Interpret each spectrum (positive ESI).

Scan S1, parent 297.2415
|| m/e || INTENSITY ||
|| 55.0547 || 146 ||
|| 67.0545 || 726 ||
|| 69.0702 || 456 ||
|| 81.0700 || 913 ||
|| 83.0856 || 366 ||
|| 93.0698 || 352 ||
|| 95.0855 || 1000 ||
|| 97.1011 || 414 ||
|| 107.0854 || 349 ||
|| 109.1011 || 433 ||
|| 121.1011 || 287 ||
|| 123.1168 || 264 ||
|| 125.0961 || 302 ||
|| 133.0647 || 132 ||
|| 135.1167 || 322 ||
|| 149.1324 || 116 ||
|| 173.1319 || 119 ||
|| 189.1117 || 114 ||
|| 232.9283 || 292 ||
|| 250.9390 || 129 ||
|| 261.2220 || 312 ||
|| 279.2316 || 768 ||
The ion is C18H33O3+. Retention time: 5.6 min.

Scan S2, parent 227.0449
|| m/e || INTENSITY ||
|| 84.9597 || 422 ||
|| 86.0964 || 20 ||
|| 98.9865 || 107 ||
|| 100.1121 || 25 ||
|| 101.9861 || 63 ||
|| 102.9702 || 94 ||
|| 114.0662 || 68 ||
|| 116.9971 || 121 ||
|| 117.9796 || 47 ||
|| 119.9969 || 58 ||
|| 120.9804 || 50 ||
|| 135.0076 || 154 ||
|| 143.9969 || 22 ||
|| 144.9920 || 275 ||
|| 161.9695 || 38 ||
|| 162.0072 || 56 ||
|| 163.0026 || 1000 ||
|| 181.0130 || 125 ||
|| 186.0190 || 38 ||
No annotation. Retention time: 5.6 min.

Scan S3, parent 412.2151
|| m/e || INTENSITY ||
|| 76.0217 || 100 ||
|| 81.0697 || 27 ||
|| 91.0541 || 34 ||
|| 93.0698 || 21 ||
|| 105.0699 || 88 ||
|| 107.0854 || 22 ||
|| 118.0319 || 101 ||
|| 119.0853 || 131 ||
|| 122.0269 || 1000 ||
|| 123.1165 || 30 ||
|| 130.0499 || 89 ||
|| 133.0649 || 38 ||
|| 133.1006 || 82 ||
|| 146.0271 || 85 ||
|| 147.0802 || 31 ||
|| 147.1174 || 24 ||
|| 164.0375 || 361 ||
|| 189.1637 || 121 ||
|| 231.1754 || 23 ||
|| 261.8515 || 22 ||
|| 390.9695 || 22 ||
Ion C21H34NO5S+, likely [M+H]+ of C21H33NO5S; structure open. Likely class: Carboxylic acids and derivatives. Retention time: 5.7 min.
Chance of each structure for C21H33NO5S [M+H]+: CCCCCCCC=CC=CC=CC(CC(=O)O)SCC(NC(C)=O)C(=O)O (in silico) 14%; CCCCCC=CC=CC=CC(CCCC(=O)O)SCC(NC(C)=O)C(=O)O (in silico) 3%; none of these 83%

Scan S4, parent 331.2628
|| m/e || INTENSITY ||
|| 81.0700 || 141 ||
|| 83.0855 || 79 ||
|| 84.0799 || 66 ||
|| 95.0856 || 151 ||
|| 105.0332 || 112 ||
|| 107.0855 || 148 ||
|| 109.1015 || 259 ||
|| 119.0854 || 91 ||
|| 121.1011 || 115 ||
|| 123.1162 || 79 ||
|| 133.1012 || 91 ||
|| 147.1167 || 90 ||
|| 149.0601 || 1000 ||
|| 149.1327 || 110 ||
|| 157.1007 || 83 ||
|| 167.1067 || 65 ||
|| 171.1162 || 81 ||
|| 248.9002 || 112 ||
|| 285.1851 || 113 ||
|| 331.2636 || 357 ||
The ion is C22H35O2+. Retention time: 5.8 min.

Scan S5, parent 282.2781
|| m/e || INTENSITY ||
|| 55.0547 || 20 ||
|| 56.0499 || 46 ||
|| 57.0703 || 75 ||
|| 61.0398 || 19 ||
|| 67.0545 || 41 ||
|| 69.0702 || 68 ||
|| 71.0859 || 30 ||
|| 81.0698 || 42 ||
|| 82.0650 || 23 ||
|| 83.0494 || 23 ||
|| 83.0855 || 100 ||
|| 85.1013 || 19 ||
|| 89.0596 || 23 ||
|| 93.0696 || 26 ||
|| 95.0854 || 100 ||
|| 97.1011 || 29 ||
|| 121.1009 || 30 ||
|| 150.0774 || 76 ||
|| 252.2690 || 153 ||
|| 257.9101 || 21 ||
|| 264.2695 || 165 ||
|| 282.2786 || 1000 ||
The ion is C18H36NO+. Likely class: Organonitrogen compounds. Retention time: 5.8 min.

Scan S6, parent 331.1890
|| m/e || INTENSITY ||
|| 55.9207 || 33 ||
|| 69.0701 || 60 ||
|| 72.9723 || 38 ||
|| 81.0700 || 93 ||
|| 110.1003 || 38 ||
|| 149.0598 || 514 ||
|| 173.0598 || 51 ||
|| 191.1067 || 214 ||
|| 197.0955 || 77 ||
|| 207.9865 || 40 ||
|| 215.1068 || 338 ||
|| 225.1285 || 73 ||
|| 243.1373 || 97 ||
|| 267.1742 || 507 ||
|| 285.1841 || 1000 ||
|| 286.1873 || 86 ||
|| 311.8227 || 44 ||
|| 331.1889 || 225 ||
Tentative: carnosol (C20H26O4, [M+H]+), CC(C)c1cc2c(c(O)c1O)C13CCCC(C)(C)C1CC2OC3=O, or a close isomer. Compound class: Lipids and lipid-like molecules > Prenol lipids. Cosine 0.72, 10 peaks. Retention time: 5.8 min.

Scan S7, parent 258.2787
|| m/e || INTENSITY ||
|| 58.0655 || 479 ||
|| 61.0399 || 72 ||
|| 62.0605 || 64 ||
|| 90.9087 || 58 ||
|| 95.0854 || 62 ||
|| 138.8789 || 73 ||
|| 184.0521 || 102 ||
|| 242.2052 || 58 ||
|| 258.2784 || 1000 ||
The ion is C16H36NO+. Retention time: 5.9 min.

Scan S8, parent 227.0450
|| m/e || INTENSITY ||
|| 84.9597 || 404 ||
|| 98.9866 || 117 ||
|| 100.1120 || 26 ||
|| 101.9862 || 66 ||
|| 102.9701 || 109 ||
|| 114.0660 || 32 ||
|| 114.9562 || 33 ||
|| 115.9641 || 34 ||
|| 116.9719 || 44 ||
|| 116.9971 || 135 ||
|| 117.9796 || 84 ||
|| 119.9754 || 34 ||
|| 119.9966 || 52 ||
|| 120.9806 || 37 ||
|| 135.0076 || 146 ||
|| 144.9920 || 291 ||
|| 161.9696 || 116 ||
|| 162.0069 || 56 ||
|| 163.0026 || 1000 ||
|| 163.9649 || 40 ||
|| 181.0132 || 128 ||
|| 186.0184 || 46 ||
Unassigned. Retention time: 6.1 min.

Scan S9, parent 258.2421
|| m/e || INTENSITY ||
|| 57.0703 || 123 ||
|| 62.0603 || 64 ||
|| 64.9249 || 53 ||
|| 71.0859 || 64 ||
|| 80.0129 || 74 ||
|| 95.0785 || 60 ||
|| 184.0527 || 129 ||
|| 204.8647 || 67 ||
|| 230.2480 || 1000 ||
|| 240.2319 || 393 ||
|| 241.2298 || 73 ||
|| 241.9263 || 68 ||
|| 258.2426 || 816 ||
Ion C15H32NO2+, likely [M+H]+ of C15H31NO2; structure open. Retention time: 6.3 min.
Chance of each structure for C15H31NO2 [M+H]+: CCCCCCCCCCCCN(C=O)CCO (in silico) 20%; none of these 80%

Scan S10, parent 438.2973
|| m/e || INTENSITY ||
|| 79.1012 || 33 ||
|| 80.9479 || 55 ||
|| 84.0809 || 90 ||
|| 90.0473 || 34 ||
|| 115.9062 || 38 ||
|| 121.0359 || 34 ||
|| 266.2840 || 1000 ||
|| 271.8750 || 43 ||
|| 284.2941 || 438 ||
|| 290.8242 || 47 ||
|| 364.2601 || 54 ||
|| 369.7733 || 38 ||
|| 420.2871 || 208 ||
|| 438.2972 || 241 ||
[M+H]+ of C21H44NO6P. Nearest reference: LPE O-16:1; the fit is partial. The chain is known only by its carbons and double bonds. Belongs to ether lysophosphatidylethanolamine. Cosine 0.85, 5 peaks. Retention time: 6.3 min.

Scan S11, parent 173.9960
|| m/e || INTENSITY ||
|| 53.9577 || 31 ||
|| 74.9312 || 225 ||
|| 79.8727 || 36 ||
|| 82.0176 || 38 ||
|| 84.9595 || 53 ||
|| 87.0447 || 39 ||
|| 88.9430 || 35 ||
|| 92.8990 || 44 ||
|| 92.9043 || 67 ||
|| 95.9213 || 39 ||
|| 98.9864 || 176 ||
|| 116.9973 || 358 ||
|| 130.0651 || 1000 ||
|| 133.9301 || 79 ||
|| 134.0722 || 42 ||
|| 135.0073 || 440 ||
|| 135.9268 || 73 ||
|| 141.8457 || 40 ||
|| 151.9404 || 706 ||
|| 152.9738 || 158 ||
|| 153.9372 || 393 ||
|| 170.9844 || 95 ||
Not annotated. Retention time: 6.5 min.

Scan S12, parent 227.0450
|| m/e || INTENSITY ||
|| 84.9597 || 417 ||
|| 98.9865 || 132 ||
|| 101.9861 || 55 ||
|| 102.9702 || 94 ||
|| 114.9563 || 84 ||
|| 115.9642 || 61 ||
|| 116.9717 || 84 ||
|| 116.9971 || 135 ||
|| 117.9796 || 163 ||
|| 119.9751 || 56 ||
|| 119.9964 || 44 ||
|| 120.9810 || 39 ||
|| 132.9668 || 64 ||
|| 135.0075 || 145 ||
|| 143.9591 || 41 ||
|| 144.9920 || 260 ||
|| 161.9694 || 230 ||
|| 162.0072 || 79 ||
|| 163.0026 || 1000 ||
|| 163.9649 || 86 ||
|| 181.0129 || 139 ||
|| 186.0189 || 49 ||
Unassigned. Retention time: 6.7 min.

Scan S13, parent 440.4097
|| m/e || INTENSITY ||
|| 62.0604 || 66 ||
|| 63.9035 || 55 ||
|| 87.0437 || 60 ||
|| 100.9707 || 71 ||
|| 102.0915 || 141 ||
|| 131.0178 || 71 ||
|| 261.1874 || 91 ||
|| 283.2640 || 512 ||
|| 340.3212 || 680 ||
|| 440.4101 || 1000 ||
Ion C27H54NO3+, likely [M+H]+ of C27H53NO3; structure open. Retention time: 6.8 min.
Chance of each structure for C27H53NO3 [M+H]+: CCCCCCCCCCCCCCCC(=O)OCCN1C(C)(C)CC(O)CC1(C)C (in silico) 20%; none of these 80%

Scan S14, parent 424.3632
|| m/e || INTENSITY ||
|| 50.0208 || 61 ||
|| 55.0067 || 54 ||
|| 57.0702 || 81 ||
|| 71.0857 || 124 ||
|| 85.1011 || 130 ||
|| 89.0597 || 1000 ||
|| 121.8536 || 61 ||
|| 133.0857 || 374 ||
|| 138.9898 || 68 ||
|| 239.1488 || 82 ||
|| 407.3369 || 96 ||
[M+NH4]+ of C22H46O6: Laureth-5, CCCCCCCCCCCCOCCOCCOCCOCCOCCO, or an isomer much like it. Likely class: Organooxygen compounds. Retention time: 7.0 min.
Chance of each structure for C22H46O6 [M+NH4]+: Laureth-5, CCCCCCCCCCCCOCCOCCOCCOCCOCCO 34%; CCCCCC(C)CCCCCOCCOCCOCCOCCOCCO 7%; CCCCCCCCC(C)CCOCCOCCOCCOCCOCCO 6%; CCCCCCC(C)CCCCOCCOCCOCCOCCOCCO 3%; none of these 50%

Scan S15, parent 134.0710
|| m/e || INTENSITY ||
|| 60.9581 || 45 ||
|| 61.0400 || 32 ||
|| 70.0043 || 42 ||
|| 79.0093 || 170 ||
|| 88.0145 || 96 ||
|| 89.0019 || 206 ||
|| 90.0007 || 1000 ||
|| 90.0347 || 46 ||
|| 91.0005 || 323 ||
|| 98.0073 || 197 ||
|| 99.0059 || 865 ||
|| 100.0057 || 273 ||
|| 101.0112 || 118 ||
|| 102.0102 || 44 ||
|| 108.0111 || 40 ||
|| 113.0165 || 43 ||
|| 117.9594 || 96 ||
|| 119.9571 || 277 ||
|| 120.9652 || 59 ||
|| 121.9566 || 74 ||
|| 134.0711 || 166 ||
Not annotated. Retention time: 7.0 min.

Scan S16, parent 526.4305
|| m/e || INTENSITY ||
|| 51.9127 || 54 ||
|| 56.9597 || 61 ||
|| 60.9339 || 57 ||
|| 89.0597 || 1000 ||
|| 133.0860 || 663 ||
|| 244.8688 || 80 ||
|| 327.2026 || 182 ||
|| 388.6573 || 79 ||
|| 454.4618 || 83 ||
Ion C27H60NO8+, likely [M+NH4]+ of C27H56O8; structure open. Likely class: Organooxygen compounds. Retention time: 7.2 min.
Chance of each structure for C27H56O8 [M+NH4]+: CCCCCCCCCCCCCOCCOCCOCCOCCOCCOCCOCCO 19%; CCCCCCCCCCCC(C)OCCOCCOCCOCCOCCOCCOCCO (in silico) 10%; none of these 71%

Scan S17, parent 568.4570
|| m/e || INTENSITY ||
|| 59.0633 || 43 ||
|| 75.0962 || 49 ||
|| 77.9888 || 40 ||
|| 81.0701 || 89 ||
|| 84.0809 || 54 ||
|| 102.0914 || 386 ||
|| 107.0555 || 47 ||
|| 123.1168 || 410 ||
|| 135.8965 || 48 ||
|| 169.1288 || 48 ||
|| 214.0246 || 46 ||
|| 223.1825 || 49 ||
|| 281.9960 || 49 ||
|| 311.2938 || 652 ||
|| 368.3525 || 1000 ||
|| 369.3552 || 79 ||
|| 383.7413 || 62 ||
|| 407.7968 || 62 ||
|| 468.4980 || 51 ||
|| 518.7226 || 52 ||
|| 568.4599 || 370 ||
Ion C33H62NO6+, likely [M+H]+ of C33H61NO6; structure open. Likely class: Fatty Acyls. Retention time: 7.4 min.
Chance of each structure for C33H61NO6 [M+H]+: CCCCCCCCCCCCCCCCCC(=O)OCCN1C(C)(C)CC(OC(=O)CCC(=O)O)CC1(C)C (in silico) 22%; none of these 78%

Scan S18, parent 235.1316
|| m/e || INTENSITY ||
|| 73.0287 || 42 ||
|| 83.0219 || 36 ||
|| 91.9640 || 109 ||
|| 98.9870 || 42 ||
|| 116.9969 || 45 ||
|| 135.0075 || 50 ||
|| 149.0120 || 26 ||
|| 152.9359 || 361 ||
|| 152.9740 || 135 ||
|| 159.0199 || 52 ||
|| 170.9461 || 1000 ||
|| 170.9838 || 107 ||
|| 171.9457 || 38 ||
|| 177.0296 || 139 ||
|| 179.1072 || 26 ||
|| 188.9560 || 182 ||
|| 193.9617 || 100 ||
No annotation. Retention time: 7.6 min.

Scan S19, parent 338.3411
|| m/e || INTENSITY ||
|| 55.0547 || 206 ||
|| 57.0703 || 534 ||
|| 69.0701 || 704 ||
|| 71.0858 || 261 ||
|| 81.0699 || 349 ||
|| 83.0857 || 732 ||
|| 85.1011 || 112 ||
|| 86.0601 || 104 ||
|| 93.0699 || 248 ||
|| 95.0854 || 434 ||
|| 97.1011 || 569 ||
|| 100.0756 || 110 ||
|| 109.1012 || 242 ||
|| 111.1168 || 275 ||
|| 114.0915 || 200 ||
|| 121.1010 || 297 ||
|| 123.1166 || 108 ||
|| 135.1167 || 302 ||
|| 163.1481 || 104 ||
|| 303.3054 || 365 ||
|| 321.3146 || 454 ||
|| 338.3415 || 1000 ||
C22H43NO, seen as [M+H]+: FA 22:1 amide. Compound class: fatty acid amide. Retention time: 8.9 min.

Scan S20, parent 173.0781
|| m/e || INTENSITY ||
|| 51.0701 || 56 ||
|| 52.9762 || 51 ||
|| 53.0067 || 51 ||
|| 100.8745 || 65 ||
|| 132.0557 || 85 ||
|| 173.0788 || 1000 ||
No annotation. Retention time: 9.7 min.

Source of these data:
Sample origin: Homo sapiens
MS platform: Q Exactive
Preparation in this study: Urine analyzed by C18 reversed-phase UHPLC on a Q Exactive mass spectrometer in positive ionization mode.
Material: urine
Clinical group: healthy
Method: C18 RP-UHPLC positive mode, Q Exactive
Project: SEED Grants - - Urine
